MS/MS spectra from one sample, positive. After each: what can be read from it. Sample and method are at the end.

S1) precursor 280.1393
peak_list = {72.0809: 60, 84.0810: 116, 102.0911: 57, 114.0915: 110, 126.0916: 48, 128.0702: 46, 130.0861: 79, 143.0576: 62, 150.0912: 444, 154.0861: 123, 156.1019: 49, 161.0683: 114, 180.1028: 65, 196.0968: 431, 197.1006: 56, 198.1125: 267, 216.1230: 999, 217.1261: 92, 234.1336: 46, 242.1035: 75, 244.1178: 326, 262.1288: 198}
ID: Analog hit: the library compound | CC(C)(C)C(N)C(=O)OCC(=O)C(O)C(O)C(O)CO | [M+H]+ | delta -14.0157 | -CH2. (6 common, 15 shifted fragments) So [M+H]+ of C11H21NO7. The scaffold is a hypothesis. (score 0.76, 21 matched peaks). It comes off at 16 s.
Peak assignments: 262.1288: C11H20NO6+; 244.1178: C11H18NO5+; 234.1336: C10H20NO5+; 216.1230: C10H18NO4+; 198.1125: C10H16NO3+; 196.0968: C10H14NO3+; 156.1019: C8H14NO2+; 154.0861: C8H12NO2+; 150.0912: C9H12NO+; 130.0861: C6H12NO2+; 114.0915: C6H12NO+; 102.0911: C5H12NO+; 84.0810: C5H10N+; 72.0809: C4H10N+

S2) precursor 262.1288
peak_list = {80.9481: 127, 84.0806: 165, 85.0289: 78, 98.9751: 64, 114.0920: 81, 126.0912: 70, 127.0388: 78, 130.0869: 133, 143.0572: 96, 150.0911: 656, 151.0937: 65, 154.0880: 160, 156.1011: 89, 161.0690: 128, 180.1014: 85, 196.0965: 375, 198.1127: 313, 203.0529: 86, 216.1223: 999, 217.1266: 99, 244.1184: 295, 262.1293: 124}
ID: The ion is C11H20NO6+. Estimated probability 1.00. It comes off at 17 s.
Peak assignments: 262.1293: C11H20NO6+ (precursor); 244.1184: C11H18NO5+; 216.1223: C10H18NO4+; 198.1127: C10H16NO3+; 196.0965: C10H14NO3+; 180.1014: C10H14NO2+; 156.1011: C8H14NO2+; 150.0911: C9H12NO+; 130.0869: C6H12NO2+; 127.0388: C6H7O3+; 126.0912: C7H12NO+; 114.0920: C6H12NO+; 85.0289: C4H5O2+; 84.0806: C5H10N+

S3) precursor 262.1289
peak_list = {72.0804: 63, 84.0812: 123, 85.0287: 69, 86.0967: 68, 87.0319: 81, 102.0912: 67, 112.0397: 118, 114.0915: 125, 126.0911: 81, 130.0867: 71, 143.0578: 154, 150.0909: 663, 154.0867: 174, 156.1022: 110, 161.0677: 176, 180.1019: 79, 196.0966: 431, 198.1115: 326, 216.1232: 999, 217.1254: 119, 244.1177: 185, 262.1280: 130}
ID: Best ion formula, uncertain: C11H20NO6+. Estimated probability 0.77. It comes off at 19 s.
Peak assignments: 262.1280: C11H20NO6+ (precursor); 244.1177: C11H18NO5+; 216.1232: C10H18NO4+; 198.1115: C10H16NO3+; 196.0966: C10H14NO3+; 180.1019: C10H14NO2+; 156.1022: C8H14NO2+; 154.0867: C8H12NO2+; 150.0909: C9H12NO+; 130.0867: C6H12NO2+; 126.0911: C7H12NO+; 114.0915: C6H12NO+; 112.0397: C5H6NO2+; 102.0912: C5H12NO+; 86.0967: C5H12N+; 85.0287: C4H5O2+; 84.0812: C5H10N+; 72.0804: C4H10N+

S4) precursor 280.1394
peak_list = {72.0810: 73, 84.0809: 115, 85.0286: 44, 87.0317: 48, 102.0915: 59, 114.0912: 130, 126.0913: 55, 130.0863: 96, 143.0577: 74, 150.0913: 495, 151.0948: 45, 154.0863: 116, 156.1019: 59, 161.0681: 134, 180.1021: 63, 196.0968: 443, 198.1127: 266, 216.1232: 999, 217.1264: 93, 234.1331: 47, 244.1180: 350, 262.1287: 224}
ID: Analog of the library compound (CC(C)(C)C(N)C(=O)OCC(=O)C(O)C(O)C(O)CO); mass difference -14.0157, -CH2. 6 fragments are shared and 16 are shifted. That gives C11H21NO7 ([M+H]+). The formula is firmer than the structure. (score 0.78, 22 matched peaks). It comes off at 20 s.
Peak assignments: 262.1287: C11H20NO6+; 244.1180: C11H18NO5+; 234.1331: C10H20NO5+; 216.1232: C10H18NO4+; 198.1127: C10H16NO3+; 196.0968: C10H14NO3+; 156.1019: C8H14NO2+; 154.0863: C8H12NO2+; 150.0913: C9H12NO+; 130.0863: C6H12NO2+; 114.0912: C6H12NO+; 102.0915: C5H12NO+; 85.0286: C4H5O2+; 84.0809: C5H10N+; 72.0810: C4H10N+

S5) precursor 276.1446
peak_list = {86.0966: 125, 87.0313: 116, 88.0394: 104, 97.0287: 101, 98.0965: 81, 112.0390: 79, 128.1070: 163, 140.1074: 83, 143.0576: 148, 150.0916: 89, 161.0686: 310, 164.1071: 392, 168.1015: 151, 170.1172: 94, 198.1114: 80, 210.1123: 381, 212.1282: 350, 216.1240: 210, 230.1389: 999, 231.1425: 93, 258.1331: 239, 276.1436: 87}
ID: The ion is C12H22NO6+. Estimated probability 1.00. It comes off at 22 s.
Peak assignments: 276.1436: C12H22NO6+ (precursor); 258.1331: C12H20NO5+; 230.1389: C11H20NO4+; 212.1282: C11H18NO3+; 210.1123: C11H16NO3+; 198.1114: C10H16NO3+; 170.1172: C9H16NO2+; 168.1015: C9H14NO2+; 164.1071: C10H14NO+; 150.0916: C9H12NO+; 140.1074: C8H14NO+; 128.1070: C7H14NO+; 112.0390: C5H6NO2+; 98.0965: C6H12N+; 97.0287: C5H5O2+; 88.0394: C3H6NO2+; 86.0966: C5H12N+

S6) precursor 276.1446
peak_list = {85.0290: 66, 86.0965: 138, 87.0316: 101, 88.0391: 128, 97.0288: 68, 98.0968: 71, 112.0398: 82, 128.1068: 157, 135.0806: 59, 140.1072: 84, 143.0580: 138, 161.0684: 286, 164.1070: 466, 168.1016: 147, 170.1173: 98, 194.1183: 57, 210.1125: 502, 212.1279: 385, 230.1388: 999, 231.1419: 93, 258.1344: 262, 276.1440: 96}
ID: The ion is C12H22NO6+. Estimated probability 1.00. It comes off at 24 s.
Peak assignments: 276.1440: C12H22NO6+ (precursor); 258.1344: C12H20NO5+; 230.1388: C11H20NO4+; 212.1279: C11H18NO3+; 210.1125: C11H16NO3+; 194.1183: C11H16NO2+; 170.1173: C9H16NO2+; 168.1016: C9H14NO2+; 164.1070: C10H14NO+; 140.1072: C8H14NO+; 135.0806: C9H11O+; 128.1068: C7H14NO+; 112.0398: C5H6NO2+; 98.0968: C6H12N+; 97.0288: C5H5O2+; 88.0391: C3H6NO2+; 86.0965: C5H12N+; 85.0290: C4H5O2+

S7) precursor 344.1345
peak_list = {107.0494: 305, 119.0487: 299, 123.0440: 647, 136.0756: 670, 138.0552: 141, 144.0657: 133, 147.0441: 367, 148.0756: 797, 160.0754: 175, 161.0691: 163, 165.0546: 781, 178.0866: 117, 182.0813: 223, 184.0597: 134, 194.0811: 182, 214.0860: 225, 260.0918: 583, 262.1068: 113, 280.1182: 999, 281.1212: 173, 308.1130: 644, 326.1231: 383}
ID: The ion is C15H22NO8+. Likely class: Carboxylic acids and derivatives. Estimated probability 1.00. It comes off at 25 s.
Peak assignments: 326.1231: C15H20NO7+; 308.1130: C15H18NO6+; 280.1182: C14H18NO5+; 262.1068: C14H16NO4+; 260.0918: C14H14NO4+; 214.0860: C13H12NO2+; 194.0811: C10H12NO3+; 184.0597: C8H10NO4+; 182.0813: C9H12NO3+; 178.0866: C10H12NO2+; 165.0546: C9H9O3+; 160.0754: C10H10NO+; 148.0756: C9H10NO+; 147.0441: C9H7O2+; 144.0657: C6H10NO3+; 138.0552: C7H8NO2+; 136.0756: C8H10NO+; 123.0440: C7H7O2+; 119.0487: C8H7O+; 107.0494: C7H7O+

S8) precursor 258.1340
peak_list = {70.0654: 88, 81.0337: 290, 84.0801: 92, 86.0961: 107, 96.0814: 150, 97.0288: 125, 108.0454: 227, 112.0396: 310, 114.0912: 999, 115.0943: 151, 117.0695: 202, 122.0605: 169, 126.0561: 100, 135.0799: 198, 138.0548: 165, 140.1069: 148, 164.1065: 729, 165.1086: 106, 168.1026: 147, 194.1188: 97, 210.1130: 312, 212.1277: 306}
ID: The ion is C12H20NO5+. Estimated probability 0.99. It comes off at 28 s.
Peak assignments: 212.1277: C11H18NO3+; 210.1130: C11H16NO3+; 168.1026: C9H14NO2+; 164.1065: C10H14NO+; 140.1069: C8H14NO+; 138.0548: C7H8NO2+; 135.0799: C9H11O+; 122.0605: C7H8NO+; 117.0695: C9H9+; 114.0912: C6H12NO+; 112.0396: C5H6NO2+; 97.0288: C5H5O2+; 96.0814: C6H10N+; 86.0961: C5H12N+; 84.0801: C5H10N+; 81.0337: C5H5O+; 70.0654: C4H8N+

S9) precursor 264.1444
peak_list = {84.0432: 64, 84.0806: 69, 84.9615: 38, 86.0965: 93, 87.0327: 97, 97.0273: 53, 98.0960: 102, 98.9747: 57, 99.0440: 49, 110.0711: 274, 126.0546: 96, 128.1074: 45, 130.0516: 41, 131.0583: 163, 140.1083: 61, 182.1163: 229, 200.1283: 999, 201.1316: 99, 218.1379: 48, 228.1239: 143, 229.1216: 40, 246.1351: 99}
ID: C11H22NO6+; most likely C11H21NO6 as [M+H]+. No structure assigned. Estimated probability 0.94. It comes off at 30 s.
Ranked candidates for C11H21NO6 [M+H]+: CC(C)CC(NCC(=O)C(O)C(O)CO)C(=O)O: 0.19; CC(C)CC(NCC1(O)OCC(O)C1O)C(=O)O (in silico): 0.16; not listed: 0.65
Peak assignments: 228.1239: C11H18NO4+; 218.1379: C10H20NO4+; 200.1283: C10H18NO3+; 128.1074: C7H14NO+; 126.0546: C6H8NO2+; 99.0440: C5H7O2+; 98.0960: C6H12N+; 86.0965: C5H12N+; 84.0806: C5H10N+

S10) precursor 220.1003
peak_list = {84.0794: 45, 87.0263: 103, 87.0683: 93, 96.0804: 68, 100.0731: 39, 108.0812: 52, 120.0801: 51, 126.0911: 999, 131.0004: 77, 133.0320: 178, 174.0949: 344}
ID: C9H18NO3S+; most likely C9H17NO3S as [M+H]+. No structure assigned. Likely class: Carboxylic acids and derivatives. Estimated probability 0.97. It comes off at 31 s.
Ranked candidates for C9H17NO3S [M+H]+: CSCCC(NC(C)C(C)=O)C(=O)O (in silico): 0.17; 4-methylsulfanyl-2-(2-oxobutylamino)butanoic acid, CCC(=O)CNC(CCSC)C(=O)O: 0.05; not listed: 0.78
Peak assignments: 174.0949: C8H16NOS+; 133.0320: C5H9O2S+; 126.0911: C7H12NO+; 120.0801: C8H10N+; 108.0812: C7H10N+; 96.0804: C6H10N+; 87.0263: C4H7S+

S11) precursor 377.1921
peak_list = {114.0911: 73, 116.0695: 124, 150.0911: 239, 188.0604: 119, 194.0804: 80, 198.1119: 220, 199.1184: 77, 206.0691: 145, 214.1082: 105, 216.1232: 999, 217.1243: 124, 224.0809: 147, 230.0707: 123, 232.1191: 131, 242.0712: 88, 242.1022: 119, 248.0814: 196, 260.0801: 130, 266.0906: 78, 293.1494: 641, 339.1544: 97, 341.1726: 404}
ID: C16H29N2O8+; most likely C16H28N2O8 as [M+H]+. No structure assigned. Likely class: Carboxylic acids and derivatives. Estimated probability 0.94. It comes off at 32 s.
Ranked candidates for C16H28N2O8 [M+H]+: CC(C)C(NCC(=O)C(O)C(O)C(O)CO)C(=O)N1CCCC1C(=O)O (in silico): 0.14; not listed: 0.86
Peak assignments: 293.1494: C15H21N2O4+; 242.1022: C11H16NO5+; 216.1232: C10H18NO4+; 214.1082: C10H16NO4+; 206.0691: C10H10N2O3+•; 198.1119: C10H16NO3+; 194.0804: C10H12NO3+; 150.0911: C9H12NO+; 114.0911: C6H12NO+

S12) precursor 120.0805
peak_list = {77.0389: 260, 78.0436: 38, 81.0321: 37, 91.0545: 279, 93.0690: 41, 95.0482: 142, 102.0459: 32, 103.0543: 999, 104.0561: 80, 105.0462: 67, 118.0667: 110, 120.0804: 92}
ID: The ion is C8H10N+. Estimated probability 1.00. It comes off at 33 s.
Peak assignments: 120.0804: C8H10N+ (precursor); 103.0543: C8H7+; 93.0690: C7H9+; 91.0545: C7H7+; 77.0389: C6H5+

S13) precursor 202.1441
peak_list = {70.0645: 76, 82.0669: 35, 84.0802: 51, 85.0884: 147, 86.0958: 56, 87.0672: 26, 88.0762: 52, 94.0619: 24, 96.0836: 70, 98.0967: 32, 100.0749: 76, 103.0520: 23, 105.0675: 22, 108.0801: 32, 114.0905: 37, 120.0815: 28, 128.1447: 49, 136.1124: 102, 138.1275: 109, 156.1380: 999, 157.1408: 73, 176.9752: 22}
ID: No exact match. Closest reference: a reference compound, CC(C)CC(NCCCCCC(=O)O)C(=O)O ([M+H]+ 246.1700), shifted by -44.0262 (-C2H4O). 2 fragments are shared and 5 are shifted. Ion C10H20NO3+, neutral C10H19NO3. Treat the relationship as a lead only. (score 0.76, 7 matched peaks). It comes off at 34 s.
Peak assignments: 156.1380: C9H18NO+; 138.1275: C9H16N+; 114.0905: C6H12NO+; 98.0967: C6H12N+; 88.0762: C4H10NO+; 86.0958: C5H12N+; 70.0645: C4H8N+

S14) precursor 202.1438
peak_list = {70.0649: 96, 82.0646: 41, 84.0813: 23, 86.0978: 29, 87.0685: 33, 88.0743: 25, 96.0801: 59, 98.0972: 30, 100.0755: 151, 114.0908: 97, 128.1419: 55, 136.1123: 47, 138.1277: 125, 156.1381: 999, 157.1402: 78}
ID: C10H20NO3+; most likely C10H19NO3 as [M+H]+. No structure assigned. Estimated probability 0.97. It comes off at 35 s.
Ranked candidates for C10H19NO3 [M+H]+: CC(=O)C(C)NC(CC(C)C)C(=O)O (in silico): 0.08; CCC(C)C(NC(C)C(C)=O)C(=O)O (in silico): 0.07; not listed: 0.85
Peak assignments: 156.1381: C9H18NO+; 138.1277: C9H16N+; 136.1123: C9H14N+; 114.0908: C6H12NO+; 100.0755: C5H10NO+; 96.0801: C6H10N+; 82.0646: C5H8N+; 70.0649: C4H8N+

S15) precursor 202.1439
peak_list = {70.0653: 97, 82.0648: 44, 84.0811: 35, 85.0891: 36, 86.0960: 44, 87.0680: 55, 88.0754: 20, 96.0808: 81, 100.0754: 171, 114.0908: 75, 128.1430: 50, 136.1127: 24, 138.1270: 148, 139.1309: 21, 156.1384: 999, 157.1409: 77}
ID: C10H20NO3+; most likely C10H19NO3 as [M+H]+. No structure assigned. Likely class: Carboxylic acids and derivatives. Estimated probability 0.98. It comes off at 36 s.
Ranked candidates for C10H19NO3 [M+H]+: CC(=O)C(C)NC(CC(C)C)C(=O)O (in silico): 0.08; CCC(C)C(NC(C)C(C)=O)C(=O)O (in silico): 0.07; not listed: 0.85
Peak assignments: 156.1384: C9H18NO+; 138.1270: C9H16N+; 128.1430: C8H18N+; 114.0908: C6H12NO+; 100.0754: C5H10NO+; 96.0808: C6H10N+; 86.0960: C5H12N+; 82.0648: C5H8N+; 70.0653: C4H8N+

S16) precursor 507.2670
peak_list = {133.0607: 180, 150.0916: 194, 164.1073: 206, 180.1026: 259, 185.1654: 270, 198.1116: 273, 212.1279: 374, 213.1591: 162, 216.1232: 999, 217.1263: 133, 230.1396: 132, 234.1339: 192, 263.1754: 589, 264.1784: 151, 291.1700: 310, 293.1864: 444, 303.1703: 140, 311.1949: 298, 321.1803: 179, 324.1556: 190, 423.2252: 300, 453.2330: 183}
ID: C21H39N4O10+; most likely C21H38N4O10 as [M+H]+. No structure assigned. Estimated probability 0.92. It comes off at 40 s.
Ranked candidates for C21H38N4O10 [M+H]+: CC(C)CC(NC(=O)C(NCC(=O)C(O)C(O)C(O)CO)C(C)C)C(=O)NC(CC(N)=O)C(=O)O (in silico): 0.11; CCC(C)C(NC(=O)C(NCC(=O)C(O)C(O)C(O)CO)C(C)C)C(=O)NC(CC(N)=O)C(=O)O (in silico): 0.05; not listed: 0.84
Peak assignments: 453.2330: C21H33N4O7+; 423.2252: C20H31N4O6+; 324.1556: C17H24O6+•; 293.1864: C16H25N2O3+; 263.1754: C15H23N2O2+; 234.1339: C10H20NO5+; 230.1396: C11H20NO4+; 216.1232: C10H18NO4+; 213.1591: C11H21N2O2+; 212.1279: C11H18NO3+; 198.1116: C10H16NO3+; 185.1654: C10H21N2O+; 180.1026: C10H14NO2+; 164.1073: C10H14NO+; 150.0916: C9H12NO+; 133.0607: C4H9N2O3+

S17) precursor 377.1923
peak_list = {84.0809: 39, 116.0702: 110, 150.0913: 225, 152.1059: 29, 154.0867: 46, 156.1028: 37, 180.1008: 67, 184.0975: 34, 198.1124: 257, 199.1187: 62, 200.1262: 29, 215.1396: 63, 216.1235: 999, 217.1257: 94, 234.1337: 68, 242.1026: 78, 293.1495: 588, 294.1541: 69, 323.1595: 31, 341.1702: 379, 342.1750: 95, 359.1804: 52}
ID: C16H29N2O8+; most likely C16H28N2O8 as [M+H]+. No structure assigned. Likely class: Carboxylic acids and derivatives. Estimated probability 0.99. It comes off at 43 s.
Ranked candidates for C16H28N2O8 [M+H]+: CC(C)C(NCC(=O)C(O)C(O)C(O)CO)C(=O)N1CCCC1C(=O)O (in silico): 0.14; not listed: 0.86
Peak assignments: 359.1804: C16H27N2O7+; 341.1702: C16H25N2O6+; 293.1495: C15H21N2O4+; 242.1026: C11H16NO5+; 234.1337: C10H20NO5+; 216.1235: C10H18NO4+; 215.1396: C10H19N2O3+; 198.1124: C10H16NO3+; 180.1008: C10H14NO2+; 154.0867: C8H12NO2+; 150.0913: C9H12NO+; 116.0702: C5H10NO2+

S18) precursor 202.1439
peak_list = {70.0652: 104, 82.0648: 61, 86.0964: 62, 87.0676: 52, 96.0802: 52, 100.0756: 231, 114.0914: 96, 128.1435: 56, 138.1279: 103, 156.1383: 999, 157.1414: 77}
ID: C10H20NO3+; most likely C10H19NO3 as [M+H]+. No structure assigned. Estimated probability 0.98. It comes off at 44 s.
Ranked candidates for C10H19NO3 [M+H]+: CC(=O)C(C)NC(CC(C)C)C(=O)O (in silico): 0.08; CCC(C)C(NC(C)C(C)=O)C(=O)O (in silico): 0.07; not listed: 0.85
Peak assignments: 156.1383: C9H18NO+; 138.1279: C9H16N+; 128.1435: C8H18N+; 114.0914: C6H12NO+; 100.0756: C5H10NO+; 96.0802: C6H10N+; 86.0964: C5H12N+; 82.0648: C5H8N+; 70.0652: C4H8N+

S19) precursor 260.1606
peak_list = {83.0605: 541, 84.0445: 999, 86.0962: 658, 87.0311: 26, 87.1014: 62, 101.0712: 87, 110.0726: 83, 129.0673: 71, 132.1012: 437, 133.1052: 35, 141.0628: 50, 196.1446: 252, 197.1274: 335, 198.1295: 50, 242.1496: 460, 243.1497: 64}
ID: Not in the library, but it fragments like gamma-Glutamylleucine (CC(C)CC(NC(=O)CCC(N)C(=O)O)C(=O)O) offset by -0.9840 = +HN -O. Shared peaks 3, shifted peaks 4. Ion C11H22N3O4+, neutral C11H21N3O4. The scaffold is a hypothesis. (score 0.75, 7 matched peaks). It comes off at 47 s.
Peak assignments: 197.1274: C10H17N2O2+; 196.1446: C10H18N3O+; 132.1012: C6H14NO2+; 86.0962: C5H12N+; 84.0445: C4H6NO+; 83.0605: C4H7N2+

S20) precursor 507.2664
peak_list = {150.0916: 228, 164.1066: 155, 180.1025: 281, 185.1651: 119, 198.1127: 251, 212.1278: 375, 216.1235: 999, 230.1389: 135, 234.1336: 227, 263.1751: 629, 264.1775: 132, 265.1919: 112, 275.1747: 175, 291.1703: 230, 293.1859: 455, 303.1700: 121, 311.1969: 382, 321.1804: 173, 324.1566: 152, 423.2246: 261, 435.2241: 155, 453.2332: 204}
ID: C21H39N4O10+; most likely C21H38N4O10 as [M+H]+. No structure assigned. Estimated probability 0.92. It comes off at 50 s.
Ranked candidates for C21H38N4O10 [M+H]+: CC(C)CC(NC(=O)C(NCC(=O)C(O)C(O)C(O)CO)C(C)C)C(=O)NC(CC(N)=O)C(=O)O (in silico): 0.11; CCC(C)C(NC(=O)C(NCC(=O)C(O)C(O)C(O)CO)C(C)C)C(=O)NC(CC(N)=O)C(=O)O (in silico): 0.05; not listed: 0.84
Peak assignments: 453.2332: C21H33N4O7+; 423.2246: C20H31N4O6+; 324.1566: C17H24O6+•; 311.1969: C16H27N2O4+; 293.1859: C16H25N2O3+; 275.1747: C16H23N2O2+; 265.1919: C15H25N2O2+; 263.1751: C15H23N2O2+; 234.1336: C10H20NO5+; 230.1389: C11H20NO4+; 216.1235: C10H18NO4+; 212.1278: C11H18NO3+; 198.1127: C10H16NO3+; 185.1651: C10H21N2O+; 180.1025: C10H14NO2+; 164.1066: C10H14NO+; 150.0916: C9H12NO+

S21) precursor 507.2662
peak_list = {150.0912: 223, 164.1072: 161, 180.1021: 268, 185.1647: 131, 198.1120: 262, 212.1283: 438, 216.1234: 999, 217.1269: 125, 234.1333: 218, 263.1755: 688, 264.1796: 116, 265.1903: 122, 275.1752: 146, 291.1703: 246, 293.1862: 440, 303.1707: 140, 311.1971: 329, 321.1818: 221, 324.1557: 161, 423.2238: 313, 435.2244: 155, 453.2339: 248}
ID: C21H39N4O10+; most likely C21H38N4O10 as [M+H]+. No structure assigned. Estimated probability 0.92. It comes off at 52 s.
Ranked candidates for C21H38N4O10 [M+H]+: CC(C)CC(NC(=O)C(NCC(=O)C(O)C(O)C(O)CO)C(C)C)C(=O)NC(CC(N)=O)C(=O)O (in silico): 0.11; CCC(C)C(NC(=O)C(NCC(=O)C(O)C(O)C(O)CO)C(C)C)C(=O)NC(CC(N)=O)C(=O)O (in silico): 0.05; not listed: 0.84
Peak assignments: 453.2339: C21H33N4O7+; 435.2244: C21H31N4O6+; 324.1557: C17H24O6+•; 311.1971: C16H27N2O4+; 293.1862: C16H25N2O3+; 275.1752: C16H23N2O2+; 265.1903: C15H25N2O2+; 263.1755: C15H23N2O2+; 234.1333: C10H20NO5+; 216.1234: C10H18NO4+; 212.1283: C11H18NO3+; 198.1120: C10H16NO3+; 185.1647: C10H21N2O+; 180.1021: C10H14NO2+; 164.1072: C10H14NO+; 150.0912: C9H12NO+

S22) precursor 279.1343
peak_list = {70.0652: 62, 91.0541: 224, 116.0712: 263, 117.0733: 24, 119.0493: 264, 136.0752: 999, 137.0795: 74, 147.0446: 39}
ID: [M+H]+, C14H18N2O4, NC(Cc1ccc(O)cc1)C(=O)N1CCCC1C(=O)O, tyrosyl-proline [level 2]. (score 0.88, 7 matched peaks). It comes off at 54 s.
Peak assignments: 147.0446: C9H7O2+; 136.0752: C8H10NO+ tyrosine immonium; 119.0493: C8H7O+; 116.0712: C5H10NO2+ (piece *N1CCCC1C(=O)O); 91.0541: C7H7+ benzyl/tropylium; 70.0652: C4H8N+ pyrrolinium (proline/pyrrolidine immonium)

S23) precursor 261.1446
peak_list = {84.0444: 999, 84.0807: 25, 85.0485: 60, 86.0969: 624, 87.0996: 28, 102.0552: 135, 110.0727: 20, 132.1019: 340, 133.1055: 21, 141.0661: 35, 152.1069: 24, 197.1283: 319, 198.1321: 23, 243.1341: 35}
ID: C11H21N2O5+; most likely C11H20N2O5 as [M+H]+. No structure assigned. Estimated probability 1.00. It comes off at 55 s.
Ranked candidates for C11H20N2O5 [M+H]+: Glu-Leu, CC(C)CC(NC(=O)C(N)CCC(=O)O)C(=O)O: 0.50; glutamylisoleucine, CCC(C)C(NC(=O)C(N)CCC(=O)O)C(=O)O: 0.04; not listed: 0.46
Peak assignments: 197.1283: C10H17N2O2+; 132.1019: C6H14NO2+; 102.0552: C4H8NO2+; 86.0969: C5H12N+; 84.0444: C4H6NO+

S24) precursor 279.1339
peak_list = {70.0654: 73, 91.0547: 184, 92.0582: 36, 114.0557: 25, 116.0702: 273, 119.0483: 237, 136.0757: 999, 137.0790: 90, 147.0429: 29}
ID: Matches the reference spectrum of tyrosyl-proline. Formula C14H18N2O4, ion [M+H]+, structure NC(Cc1ccc(O)cc1)C(=O)N1CCCC1C(=O)O. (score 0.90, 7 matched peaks). It comes off at 57 s.
Peak assignments: 136.0757: C8H10NO+ tyrosine immonium; 119.0483: C8H7O+; 116.0702: C5H10NO2+ (piece *N1CCCC1C(=O)O); 114.0557: C5H8NO2+ (piece *N1CCCC1C(=O)O); 91.0547: C7H7+ benzyl/tropylium; 70.0654: C4H8N+ pyrrolinium (proline/pyrrolidine immonium)

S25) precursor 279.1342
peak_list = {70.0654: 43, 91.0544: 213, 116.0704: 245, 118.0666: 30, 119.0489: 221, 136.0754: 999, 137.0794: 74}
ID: [M+H]+ of tyrosyl-proline (C14H18N2O4); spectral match. NC(Cc1ccc(O)cc1)C(=O)N1CCCC1C(=O)O Stereochemistry is not determined. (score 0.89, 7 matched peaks). It comes off at 59 s.
Peak assignments: 136.0754: C8H10NO+ tyrosine immonium; 119.0489: C8H7O+; 116.0704: C5H10NO2+ (piece *N1CCCC1C(=O)O); 91.0544: C7H7+ benzyl/tropylium; 70.0654: C4H8N+ pyrrolinium (proline/pyrrolidine immonium)

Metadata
Source given for the study: food metagenome
Acquired on: maXis
Sample: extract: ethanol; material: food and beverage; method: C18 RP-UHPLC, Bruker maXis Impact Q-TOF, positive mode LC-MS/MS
Data set: Global Foodomics dataset 3500
